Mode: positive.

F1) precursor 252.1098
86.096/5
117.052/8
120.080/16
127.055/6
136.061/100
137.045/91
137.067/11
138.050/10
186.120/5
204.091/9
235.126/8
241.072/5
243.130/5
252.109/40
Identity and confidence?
C10H14N5O3+; most likely C10H13N5O3 as [M+H]+. No structure assigned. Eluted at 1.1 min.
Candidates for C10H13N5O3 [M+H]+, with the chance of each: 0.10 cordycepin, Nc1ncnc2c1ncn2C1OC(CO)CC1O | 0.05 5'-deoxyadenosine, CC1OC(n2cnc3c(N)ncnc32)C(O)C1O | 0.03 Oxetanocin A, Nc1ncnc2c1ncn2C1OC(CO)C1CO | 0.82 none of these
Fragment ions: 120.080 C8H10N+ | 136.061 C5H6N5+ | 137.045 C5H5N4O+ | 252.109 C10H14N5O3+ precursor

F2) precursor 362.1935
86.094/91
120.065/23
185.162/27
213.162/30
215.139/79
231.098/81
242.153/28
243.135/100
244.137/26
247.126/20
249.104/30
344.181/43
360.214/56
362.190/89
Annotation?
C15H28N3O7+; most likely C15H27N3O7 as [M+H]+. No structure assigned. Eluted at 1.8 min.
Fragment ions: 120.065 C4H10NO3+ | 215.139 C10H19N2O3+ | 231.098 C9H15N2O5+ | 243.135 C11H19N2O4+ | 344.181 C15H26N3O6+ | 362.190 C15H28N3O7+ precursor

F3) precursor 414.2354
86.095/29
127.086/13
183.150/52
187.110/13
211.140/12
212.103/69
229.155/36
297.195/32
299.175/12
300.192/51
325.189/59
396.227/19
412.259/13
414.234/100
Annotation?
C18H32N5O6+; most likely C18H31N5O6 as [M+H]+. No structure assigned. Class: Polypeptides. Eluted at 2.1 min.
Fragment ions: 127.086 C6H11N2O+ | 183.150 C10H19N2O+ | 187.110 C11H13N3+• | 211.140 C6H19N4O4+ | 212.103 C9H14N3O3+ | 229.155 C11H21N2O3+ | 299.175 C16H21N5O+• | 300.192 C14H26N3O4+ | 396.227 C18H30N5O5+ | 414.234 C18H32N5O6+ precursor

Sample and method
Sample origin: Mus musculus
Acquired on: maXis
Preparation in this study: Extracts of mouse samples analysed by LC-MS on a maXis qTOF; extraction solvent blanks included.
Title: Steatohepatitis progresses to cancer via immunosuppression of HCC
